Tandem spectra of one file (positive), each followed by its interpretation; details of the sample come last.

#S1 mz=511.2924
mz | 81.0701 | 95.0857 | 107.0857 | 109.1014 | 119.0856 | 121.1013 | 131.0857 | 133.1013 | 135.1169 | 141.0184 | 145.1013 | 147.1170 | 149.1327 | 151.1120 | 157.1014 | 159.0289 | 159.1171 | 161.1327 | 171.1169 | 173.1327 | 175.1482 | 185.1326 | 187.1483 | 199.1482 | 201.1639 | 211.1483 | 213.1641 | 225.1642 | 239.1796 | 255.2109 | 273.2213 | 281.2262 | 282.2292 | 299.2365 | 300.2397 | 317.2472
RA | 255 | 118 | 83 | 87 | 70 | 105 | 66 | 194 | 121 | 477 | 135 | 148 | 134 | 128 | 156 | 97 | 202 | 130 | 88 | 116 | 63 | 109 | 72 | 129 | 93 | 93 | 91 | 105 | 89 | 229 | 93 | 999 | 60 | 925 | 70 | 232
label | C6H9+ | C7H11+ | C8H11+ | C8H13+ | C9H11+ | C9H13+ | C10H11+ | C10H13+ | C10H15+ | C6H5O4+ | C11H13+ | C11H15+ | C11H17+ | C10H15O+ | C12H13+ | C6H7O5+ | C12H15+ | C12H17+ | C13H15+ | C13H17+ | C13H19+ | C14H17+ | C14H19+ | C15H19+ | C15H21+ | C16H19+ | C16H21+ | C17H21+ | C18H23+ | C19H27+ | C19H29O+ | C21H29+ | - | C21H31O+ | - | C21H33O2+
Call: C27H43O9+; most likely C27H42O9 as [M+H]+. No structure assigned. Likely class: Steroids and steroid derivatives. Estimated probability 0.95. Retention 222 s.

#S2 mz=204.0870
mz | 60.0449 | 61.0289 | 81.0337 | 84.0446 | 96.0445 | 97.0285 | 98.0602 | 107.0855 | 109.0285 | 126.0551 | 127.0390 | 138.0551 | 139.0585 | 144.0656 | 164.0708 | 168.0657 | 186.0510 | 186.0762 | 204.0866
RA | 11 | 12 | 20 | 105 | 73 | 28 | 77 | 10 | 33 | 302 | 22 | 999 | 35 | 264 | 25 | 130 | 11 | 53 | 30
label | - | - | - | C4H6NO+ | C5H6NO+ | - | C5H8NO+ | - | - | C6H8NO2+ (loss of C2H6O3) | - | C7H8NO2+ (loss of CH6O3) | - | C6H10NO3+ (loss of C2H4O2) | - | C8H10NO3+ (loss of 2 H2O) | - | C8H12NO4+ (loss of H2O) | precursor
Call: The ion is C8H14NO5+. Likely class: Organooxygen compounds. Estimated probability 1.00. Retention 222 s.

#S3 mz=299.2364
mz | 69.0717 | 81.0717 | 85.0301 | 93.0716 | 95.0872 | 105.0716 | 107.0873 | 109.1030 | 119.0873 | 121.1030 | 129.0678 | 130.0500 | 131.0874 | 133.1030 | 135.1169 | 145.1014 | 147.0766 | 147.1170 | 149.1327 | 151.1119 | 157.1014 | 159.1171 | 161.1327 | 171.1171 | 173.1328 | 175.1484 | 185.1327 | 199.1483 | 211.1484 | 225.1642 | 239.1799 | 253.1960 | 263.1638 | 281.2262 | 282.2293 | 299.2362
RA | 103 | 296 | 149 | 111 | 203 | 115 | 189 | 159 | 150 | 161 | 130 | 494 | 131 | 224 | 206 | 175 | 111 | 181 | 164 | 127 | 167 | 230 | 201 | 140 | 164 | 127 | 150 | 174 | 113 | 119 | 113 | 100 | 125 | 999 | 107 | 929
label | - | - | - | - | - | - | - | - | - | - | - | - | - | - | C10H15+ | C11H13+ | - | C11H15+ | C11H17+ | C10H15O+ | C12H13+ | C12H15+ | C12H17+ | C13H15+ | C13H17+ | C13H19+ | C14H17+ | C15H19+ | C16H19+ (loss of C5H12O) | C17H21+ (loss of C4H10O) | C18H23+ (loss of C3H8O) | C19H25+ (loss of C2H6O) | - | C21H29+ (loss of H2O) | - | precursor
Call: The ion is C21H31O+. Estimated probability 1.00. Retention 222 s.
Candidates, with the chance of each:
pregnenolone, CC(=O)C1CCC2C3CC=C4CC(O)CCC4(C)C3CCC12C as [M+H-H2O]+: 0.30
CC(=O)C1CCC2C3C=CC4=CCCCC4(C)C3CCC12C as [M+H]+: 0.08
C=C=C1CCC2C3CC=C4CC(O)CCC4(C)C3CCC12C as [M+H]+: 0.05
CC12CCC3C(CC=C4CC(O)CCC43C)C1CCC2=CCO as [M+H-H2O]+: 0.04
other: 0.53

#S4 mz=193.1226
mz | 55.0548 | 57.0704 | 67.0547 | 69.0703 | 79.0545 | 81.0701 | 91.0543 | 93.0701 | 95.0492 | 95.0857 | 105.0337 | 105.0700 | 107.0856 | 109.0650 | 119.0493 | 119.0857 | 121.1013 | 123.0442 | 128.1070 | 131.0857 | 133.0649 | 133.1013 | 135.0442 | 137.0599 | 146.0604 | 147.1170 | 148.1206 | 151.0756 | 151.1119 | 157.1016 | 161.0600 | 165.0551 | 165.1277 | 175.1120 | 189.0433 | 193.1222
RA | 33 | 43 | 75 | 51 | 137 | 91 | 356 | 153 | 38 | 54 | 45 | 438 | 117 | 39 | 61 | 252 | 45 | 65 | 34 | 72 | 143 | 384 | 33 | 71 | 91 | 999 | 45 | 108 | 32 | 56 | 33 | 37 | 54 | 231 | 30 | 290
label | - | C4H9+ | C5H7+ | C5H9+ | C6H7+ | C6H9+ | C7H7+ | C7H9+ | - | C7H11+ (loss of C5H6O2) | C7H5O+ (loss of C5H12O) | C8H9+ (loss of C4H8O2) | C8H11+ (loss of C4H6O2) | - | C8H7O+ (loss of C4H10O) | C9H11+ (loss of C3H6O2) | C9H13+ (loss of C3H4O2) | C7H7O2+ (loss of C5H10) | - | C10H11+ (loss of C2H6O2) | C9H9O+ (loss of C3H8O) | C10H13+ (loss of C2H4O2) | - | C8H9O2+ (loss of C4H8) | - | C11H15+ (loss of CH2O2) | - | C9H11O2+ (loss of C3H6) | - | C12H13+ (loss of 2 H2O) | - | - | C11H17O+ (loss of CO) | C12H15O+ (loss of H2O) | - | precursor
Call: The ion is C12H17O2+. May be an in-source fragment. Estimated probability 1.00. Retention 223 s.

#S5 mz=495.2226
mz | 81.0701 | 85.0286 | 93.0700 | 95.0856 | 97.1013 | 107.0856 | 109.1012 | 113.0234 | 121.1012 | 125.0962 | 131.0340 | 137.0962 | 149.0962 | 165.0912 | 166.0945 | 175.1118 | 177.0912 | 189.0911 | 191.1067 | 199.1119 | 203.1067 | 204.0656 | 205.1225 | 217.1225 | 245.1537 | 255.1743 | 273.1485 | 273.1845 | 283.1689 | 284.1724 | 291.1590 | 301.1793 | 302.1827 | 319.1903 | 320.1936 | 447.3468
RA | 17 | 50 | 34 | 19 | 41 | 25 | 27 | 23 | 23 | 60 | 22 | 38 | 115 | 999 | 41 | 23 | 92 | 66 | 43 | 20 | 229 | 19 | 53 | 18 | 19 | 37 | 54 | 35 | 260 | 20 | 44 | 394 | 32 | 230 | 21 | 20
label | - | C4H5O2+ | - | - | C7H13+ | - | - | - | - | C8H13O+ | - | - | C10H13O+ | C10H13O2+ | - | - | C11H13O2+ | C12H13O2+ | C12H15O2+ | - | C13H15O2+ | - | C13H17O2+ | - | - | - | C17H21O3+ | - | C19H23O2+ | - | C17H23O4+ | C19H25O3+ | - | C19H27O4+ | - | -
Call: The ion is C25H35O10+. Estimated probability 0.94. Retention 224 s.

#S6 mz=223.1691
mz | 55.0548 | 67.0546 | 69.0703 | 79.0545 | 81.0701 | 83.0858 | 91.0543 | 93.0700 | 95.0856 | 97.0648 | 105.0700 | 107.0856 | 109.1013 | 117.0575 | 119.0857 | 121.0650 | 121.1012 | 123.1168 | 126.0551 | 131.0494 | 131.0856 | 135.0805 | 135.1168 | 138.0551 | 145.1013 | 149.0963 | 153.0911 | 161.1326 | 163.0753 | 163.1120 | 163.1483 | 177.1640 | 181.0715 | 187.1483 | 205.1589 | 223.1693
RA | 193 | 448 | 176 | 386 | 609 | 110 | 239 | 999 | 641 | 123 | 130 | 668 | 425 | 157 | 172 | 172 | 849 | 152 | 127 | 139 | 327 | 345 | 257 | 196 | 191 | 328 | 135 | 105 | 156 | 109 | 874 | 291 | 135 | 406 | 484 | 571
label | C4H7+ | C5H7+ | C5H9+ | C6H7+ | C6H9+ | C6H11+ | C7H7+ | C7H9+ | C7H11+ | C6H9O+ | C8H9+ | C8H11+ | C8H13+ | - | C9H11+ | C8H9O+ | C9H13+ | C9H15+ | - | - | - | C9H11O+ (loss of C5H12O) | C10H15+ (loss of C4H8O2) | - | C11H13+ (loss of C3H10O2) | C10H13O+ (loss of C4H10O) | C9H13O2+ (loss of C5H10) | C12H17+ (loss of C2H6O2) | - | C11H15O+ (loss of C3H8O) | C12H19+ (loss of C2H4O2) | C13H21+ (loss of CH2O2) | - | C14H19+ (loss of 2 H2O) | C14H21O+ (loss of H2O) | precursor
Call: The ion is C14H23O2+. Estimated probability 1.00. Retention 225 s.

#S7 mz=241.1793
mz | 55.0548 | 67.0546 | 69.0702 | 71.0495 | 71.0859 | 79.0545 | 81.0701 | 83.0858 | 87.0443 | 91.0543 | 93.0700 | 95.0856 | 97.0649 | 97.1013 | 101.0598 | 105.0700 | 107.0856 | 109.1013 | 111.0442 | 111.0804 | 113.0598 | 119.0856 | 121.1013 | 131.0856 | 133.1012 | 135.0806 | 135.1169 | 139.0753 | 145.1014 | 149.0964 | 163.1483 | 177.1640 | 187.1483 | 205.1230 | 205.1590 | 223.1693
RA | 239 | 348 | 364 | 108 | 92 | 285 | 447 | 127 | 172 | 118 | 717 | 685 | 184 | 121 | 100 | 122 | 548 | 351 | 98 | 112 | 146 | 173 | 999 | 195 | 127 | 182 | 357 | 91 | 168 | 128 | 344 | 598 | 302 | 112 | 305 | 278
label | C4H7+ | C5H7+ | C5H9+ | C4H7O+ | C5H11+ | C6H7+ | C6H9+ | C6H11+ | C4H7O2+ | C7H7+ | C7H9+ | C7H11+ | C6H9O+ | C7H13+ | C5H9O2+ | C8H9+ | C8H11+ | C8H13+ | C6H7O2+ | C7H11O+ | C6H9O2+ | C9H11+ | C9H13+ | C10H11+ | - | - | C10H15+ | C8H11O2+ | C11H13+ (loss of C3H12O3) | - | C12H19+ (loss of C2H6O3) | C13H21+ (loss of CH2O2 + H2O) | C14H19+ (loss of 3 H2O) | - | C14H21O+ (loss of 2 H2O) | C14H23O2+ (loss of H2O)
Call: The ion is C14H25O3+. Estimated probability 0.99. Retention 225 s.

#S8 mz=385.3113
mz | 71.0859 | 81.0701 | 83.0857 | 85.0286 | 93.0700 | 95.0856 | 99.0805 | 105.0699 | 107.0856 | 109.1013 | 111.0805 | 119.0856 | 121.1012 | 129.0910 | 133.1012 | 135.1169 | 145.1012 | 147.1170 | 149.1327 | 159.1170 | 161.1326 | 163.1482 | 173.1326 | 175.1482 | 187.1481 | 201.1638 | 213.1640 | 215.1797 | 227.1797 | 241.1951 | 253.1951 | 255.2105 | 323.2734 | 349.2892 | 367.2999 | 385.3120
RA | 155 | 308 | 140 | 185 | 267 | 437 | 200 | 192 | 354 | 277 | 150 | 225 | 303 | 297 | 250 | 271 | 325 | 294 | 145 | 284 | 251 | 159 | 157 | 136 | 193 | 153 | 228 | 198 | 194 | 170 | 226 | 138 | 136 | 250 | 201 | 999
label | C5H11+ | C6H9+ | C6H11+ | C4H5O2+ | C7H9+ | C7H11+ | C6H11O+ | C8H9+ | C8H11+ | C8H13+ | C7H11O+ | C9H11+ | C9H13+ | C7H13O2+ | C10H13+ | C10H15+ | C11H13+ | C11H15+ | C11H17+ | C12H15+ | C12H17+ | C12H19+ | C13H17+ | C13H19+ | C14H19+ | C15H21+ | C16H21+ | C16H23+ | C17H23+ | C18H25+ | C19H25+ | C19H27+ | C24H35+ (loss of C2H6O2) | C26H37+ (loss of 2 H2O) | C26H39O+ (loss of H2O) | precursor
Call: The ion is C26H41O2+. Likely class: Steroids and steroid derivatives. Estimated probability 1.00. Retention 227 s.

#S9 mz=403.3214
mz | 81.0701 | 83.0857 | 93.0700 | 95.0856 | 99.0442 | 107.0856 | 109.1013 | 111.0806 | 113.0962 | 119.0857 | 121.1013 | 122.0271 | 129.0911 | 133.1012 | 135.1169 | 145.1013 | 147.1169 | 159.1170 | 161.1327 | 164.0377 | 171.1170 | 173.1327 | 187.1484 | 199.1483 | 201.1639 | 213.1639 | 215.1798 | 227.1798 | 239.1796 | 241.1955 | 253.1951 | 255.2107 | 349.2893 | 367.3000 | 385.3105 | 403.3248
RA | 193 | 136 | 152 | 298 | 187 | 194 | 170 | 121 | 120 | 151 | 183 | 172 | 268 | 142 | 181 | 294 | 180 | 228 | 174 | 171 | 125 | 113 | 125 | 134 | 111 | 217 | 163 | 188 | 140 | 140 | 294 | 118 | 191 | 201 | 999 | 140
label | C6H9+ | C6H11+ | C7H9+ | C7H11+ | C5H7O2+ | C8H11+ | C8H13+ | C7H11O+ | C7H13O+ | C9H11+ | C9H13+ | - | C7H13O2+ | C10H13+ | C10H15+ | C11H13+ | C11H15+ | C12H15+ | C12H17+ | - | C13H15+ | C13H17+ | C14H19+ | C15H19+ | C15H21+ | C16H21+ | C16H23+ | C17H23+ | - | C18H25+ | - | C19H27+ | C26H37+ (loss of 3 H2O) | C26H39O+ (loss of 2 H2O) | C26H41O2+ (loss of H2O) | precursor
Call: The ion is C26H43O3+. Likely class: Steroids and steroid derivatives. Estimated probability 1.00. Retention 228 s.

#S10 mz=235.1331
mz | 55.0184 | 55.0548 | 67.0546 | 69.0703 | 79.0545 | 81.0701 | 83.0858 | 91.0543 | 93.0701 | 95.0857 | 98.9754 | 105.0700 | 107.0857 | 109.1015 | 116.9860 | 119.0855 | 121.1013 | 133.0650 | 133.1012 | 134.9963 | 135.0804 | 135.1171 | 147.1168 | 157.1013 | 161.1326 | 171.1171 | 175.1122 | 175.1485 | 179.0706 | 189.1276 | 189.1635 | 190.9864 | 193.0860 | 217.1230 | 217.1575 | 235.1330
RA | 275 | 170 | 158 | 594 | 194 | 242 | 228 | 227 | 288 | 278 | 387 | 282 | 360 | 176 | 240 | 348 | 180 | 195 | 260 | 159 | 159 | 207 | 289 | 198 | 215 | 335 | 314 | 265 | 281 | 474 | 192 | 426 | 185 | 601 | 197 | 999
label | C3H3O+ | C4H7+ | C5H7+ | C5H9+ | C6H7+ | C6H9+ | C6H11+ | C7H7+ | C7H9+ | C7H11+ | - | C8H9+ | C8H11+ | C8H13+ | - | C9H11+ | C9H13+ | C9H9O+ | C10H13+ | - | C9H11O+ | C10H15+ | C11H15+ (loss of C3H4O3) | C12H13+ (loss of C2H6O3) | C12H17+ (loss of C2H2O3) | C13H15+ (loss of CH2O2 + H2O) | C12H15O+ (loss of C2H4O2) | - | C10H11O3+ (loss of C4H8) | C13H17O+ (loss of CH2O2) | - | - | C11H13O3+ (loss of C3H6) | C14H17O2+ (loss of H2O) | - | precursor
Call: The ion is C14H19O3+. Estimated probability 1.00. Retention 230 s.

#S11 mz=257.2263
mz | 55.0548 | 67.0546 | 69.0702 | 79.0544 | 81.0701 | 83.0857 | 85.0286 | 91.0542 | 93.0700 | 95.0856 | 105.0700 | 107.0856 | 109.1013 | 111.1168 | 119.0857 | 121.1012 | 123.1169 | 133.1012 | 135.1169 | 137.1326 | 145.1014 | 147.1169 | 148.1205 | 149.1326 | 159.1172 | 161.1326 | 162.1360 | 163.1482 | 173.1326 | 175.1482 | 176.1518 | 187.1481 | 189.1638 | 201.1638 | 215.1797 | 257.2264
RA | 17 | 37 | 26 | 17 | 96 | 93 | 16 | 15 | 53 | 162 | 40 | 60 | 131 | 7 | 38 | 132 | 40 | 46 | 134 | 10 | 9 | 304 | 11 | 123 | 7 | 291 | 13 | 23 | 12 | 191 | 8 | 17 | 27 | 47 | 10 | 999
label | C4H7+ | C5H7+ | C5H9+ | C6H7+ | C6H9+ | C6H11+ | - | C7H7+ | C7H9+ | C7H11+ | C8H9+ | C8H11+ | C8H13+ | - | C9H11+ | C9H13+ | C9H15+ | C10H13+ | C10H15+ | - | - | C11H15+ | - | C11H17+ | - | C12H17+ (loss of C7H12) | - | C12H19+ (loss of C7H10) | - | C13H19+ (loss of C6H10) | - | C14H19+ (loss of C5H10) | C14H21+ (loss of C5H8) | C15H21+ (loss of C4H8) | - | precursor
Call: The ion is C19H29+. Likely class: Steroids and steroid derivatives. Estimated probability 1.00. Retention 230 s.

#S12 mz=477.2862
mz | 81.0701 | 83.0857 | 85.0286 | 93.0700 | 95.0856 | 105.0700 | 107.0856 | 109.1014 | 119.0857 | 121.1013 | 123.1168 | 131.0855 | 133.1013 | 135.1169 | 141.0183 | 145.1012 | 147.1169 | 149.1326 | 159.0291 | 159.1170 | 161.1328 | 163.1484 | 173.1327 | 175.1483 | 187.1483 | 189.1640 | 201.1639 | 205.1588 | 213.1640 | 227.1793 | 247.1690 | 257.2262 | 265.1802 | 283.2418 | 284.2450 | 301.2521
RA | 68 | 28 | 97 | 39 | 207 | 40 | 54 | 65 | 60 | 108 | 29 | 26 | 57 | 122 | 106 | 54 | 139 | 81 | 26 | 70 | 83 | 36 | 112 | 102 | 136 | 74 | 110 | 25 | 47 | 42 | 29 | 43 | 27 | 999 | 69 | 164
label | C6H9+ | C6H11+ | - | C7H9+ | C7H11+ | C8H9+ | C8H11+ | C8H13+ | C9H11+ | C9H13+ | C9H15+ | C10H11+ | C10H13+ | C10H15+ | - | C11H13+ | C11H15+ | C11H17+ | - | C12H15+ | C12H17+ | C12H19+ | C13H17+ | C13H19+ | C14H19+ | C14H21+ | C15H21+ | C14H21O+ | C16H21+ | C17H23+ | - | - | - | C21H31+ | - | C21H33O+
Call: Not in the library, but it fragments like a known compound (CC(C(=O)Oc1coc(CO)cc1=O)C1CCC2C3CCC4CC(O)CCC4(C)C3CC(O)C12C) offset by -12.0000 = -C. Ion C27H41O7+, neutral C27H40O7. The scaffold is a hypothesis. Retention 230 s.

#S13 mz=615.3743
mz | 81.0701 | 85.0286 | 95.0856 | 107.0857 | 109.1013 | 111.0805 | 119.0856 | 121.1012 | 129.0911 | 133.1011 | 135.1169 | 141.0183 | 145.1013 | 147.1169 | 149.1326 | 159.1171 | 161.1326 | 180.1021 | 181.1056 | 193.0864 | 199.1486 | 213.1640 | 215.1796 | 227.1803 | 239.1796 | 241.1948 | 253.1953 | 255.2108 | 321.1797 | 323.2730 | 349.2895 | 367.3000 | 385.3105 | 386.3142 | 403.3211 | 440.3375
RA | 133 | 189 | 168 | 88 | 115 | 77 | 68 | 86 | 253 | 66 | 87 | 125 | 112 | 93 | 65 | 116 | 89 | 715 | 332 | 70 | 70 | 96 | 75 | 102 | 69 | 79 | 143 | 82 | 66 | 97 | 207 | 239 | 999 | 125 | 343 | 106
label | C6H9+ | C4H5O2+ | C7H11+ | C8H11+ | C8H13+ | C7H11O+ | C9H11+ | C9H13+ | C7H13O2+ | C10H13+ | C10H15+ | C6H5O4+ | C11H13+ | C11H15+ | C11H17+ | C12H15+ | C12H17+ | - | - | C11H13O3+ | C15H19+ | C16H21+ | C16H23+ | C17H23+ | C18H23+ | C18H25+ | C19H25+ | C19H27+ | - | C24H35+ | - | - | C26H41O2+ | - | C26H43O3+ | -
Call: C32H55O11+; most likely C32H54O11 as [M+H]+. No structure assigned. Likely class: Steroids and steroid derivatives. Estimated probability 0.91. Retention 231 s.

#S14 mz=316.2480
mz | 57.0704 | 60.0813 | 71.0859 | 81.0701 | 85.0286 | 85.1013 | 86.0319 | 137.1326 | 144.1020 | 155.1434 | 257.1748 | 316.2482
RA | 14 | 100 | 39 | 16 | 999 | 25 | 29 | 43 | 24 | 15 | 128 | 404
label | C4H9+ | C3H10N+ | C5H11+ | C6H9+ | C4H5O2+ | C6H13+ | - | - | C7H14NO2+ | C10H19O+ | C14H25O4+ (loss of C3H9N) | precursor
Call: CAR 10:0, C17H33NO4, [M+H]+ (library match). Retention 232 s.

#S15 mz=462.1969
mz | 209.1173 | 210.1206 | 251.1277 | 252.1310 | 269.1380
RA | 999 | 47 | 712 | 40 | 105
label | C12H17O3+ | - | C14H19O4+ | - | C14H21O5+
Call: C20H32NO11+; most likely C20H28O11 as [M+NH4]+. No structure assigned. Estimated probability 0.99. Retention 233 s.

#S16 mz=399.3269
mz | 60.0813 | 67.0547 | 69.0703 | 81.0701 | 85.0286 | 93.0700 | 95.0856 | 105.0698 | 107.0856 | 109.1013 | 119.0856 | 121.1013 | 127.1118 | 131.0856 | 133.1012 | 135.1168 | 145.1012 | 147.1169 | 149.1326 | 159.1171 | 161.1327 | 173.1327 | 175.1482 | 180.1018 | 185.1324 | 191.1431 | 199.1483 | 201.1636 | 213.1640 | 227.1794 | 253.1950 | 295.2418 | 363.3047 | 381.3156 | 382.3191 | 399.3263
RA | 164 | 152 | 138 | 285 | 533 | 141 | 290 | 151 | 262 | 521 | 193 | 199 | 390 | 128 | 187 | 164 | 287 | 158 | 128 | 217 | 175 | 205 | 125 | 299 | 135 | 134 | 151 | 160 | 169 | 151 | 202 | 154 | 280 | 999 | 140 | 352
label | - | C5H7+ | C5H9+ | C6H9+ | C4H5O2+ | C7H9+ | C7H11+ | C8H9+ | C8H11+ | C8H13+ | C9H11+ | C9H13+ | C8H15O+ | C10H11+ | C10H13+ | C10H15+ | C11H13+ | C11H15+ | C11H17+ | C12H15+ | C12H17+ | C13H17+ | C13H19+ | - | C14H17+ | C13H19O+ | C15H19+ | C15H21+ | C16H21+ | C17H23+ | C19H25+ | C22H31+ | C27H39+ (loss of 2 H2O) | C27H41O+ (loss of H2O) | - | precursor
Call: The ion is C27H43O2+. Likely class: Steroids and steroid derivatives. Estimated probability 1.00. Retention 234 s.

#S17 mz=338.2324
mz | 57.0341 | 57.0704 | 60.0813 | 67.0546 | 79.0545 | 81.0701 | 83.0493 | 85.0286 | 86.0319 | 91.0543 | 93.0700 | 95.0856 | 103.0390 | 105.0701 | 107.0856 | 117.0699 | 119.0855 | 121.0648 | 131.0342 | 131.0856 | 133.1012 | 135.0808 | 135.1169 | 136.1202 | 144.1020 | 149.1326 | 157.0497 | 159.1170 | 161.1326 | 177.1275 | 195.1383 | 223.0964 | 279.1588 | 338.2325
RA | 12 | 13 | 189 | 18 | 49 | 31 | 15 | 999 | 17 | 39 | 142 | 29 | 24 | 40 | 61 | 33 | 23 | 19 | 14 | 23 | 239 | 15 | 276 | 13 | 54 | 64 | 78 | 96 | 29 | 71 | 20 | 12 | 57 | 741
label | - | - | C3H10N+ | - | C6H7+ | - | - | C4H5O2+ | - | - | C7H9+ | - | - | C8H9+ | C8H11+ | - | - | - | - | - | C10H13+ | - | C10H15+ | - | C7H14NO2+ | C11H17+ | C7H9O4+ | C12H15+ | - | C12H17O+ | - | - | C16H23O4+ (loss of C3H9N) | precursor
Call: acylcarnitine; CAR 12:3; C19H31NO4; [M+H]+. Double-bond position and branching are not determined. Retention 234 s.

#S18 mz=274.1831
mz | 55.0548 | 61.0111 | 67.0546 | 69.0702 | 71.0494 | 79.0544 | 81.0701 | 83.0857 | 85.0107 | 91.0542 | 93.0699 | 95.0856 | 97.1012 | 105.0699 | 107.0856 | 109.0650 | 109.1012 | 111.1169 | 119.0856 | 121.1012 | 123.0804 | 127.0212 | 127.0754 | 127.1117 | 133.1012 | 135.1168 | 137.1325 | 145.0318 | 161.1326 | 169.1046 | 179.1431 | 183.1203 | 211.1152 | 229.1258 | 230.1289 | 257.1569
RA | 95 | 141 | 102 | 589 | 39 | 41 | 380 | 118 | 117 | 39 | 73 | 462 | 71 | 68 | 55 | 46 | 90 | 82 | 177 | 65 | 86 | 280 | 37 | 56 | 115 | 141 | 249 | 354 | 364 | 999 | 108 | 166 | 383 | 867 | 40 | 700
label | C4H7+ | C2H5S+ | C5H7+ | C5H9+ | - | C6H7+ | C6H9+ | C6H11+ | C4H5S+ | - | C7H9+ | C7H11+ | C7H13+ | C8H9+ | C8H11+ | C7H9O+ | C8H13+ | C8H15+ | C9H11+ | C9H13+ | C8H11O+ | C6H7OS+ | - | C8H15O+ | C10H13+ | C10H15+ | C10H17+ | C6H9O2S+ | C12H17+ | C10H17S+ | C12H19O+ (loss of C2H9NOS) | C11H19S+ (loss of C3H9NO2) | C12H19OS+ (loss of C2H9NO) | C12H21O2S+ (loss of C2H7N) | - | C14H25O2S+ (loss of NH3)
Call: The ion is C14H28NO2S+. Estimated probability 0.93. Retention 234 s.

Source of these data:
Organism or sample type: Homo sapiens
Mass spectrometer: Q Exactive
Method: C18 positive ESI, Q Exactive
Extract: methanol
Material: urine
Clinical group: healthy
Project: Amerindians UrbanizationGradient
Keywords: feces, urine, skin, urban
Accession: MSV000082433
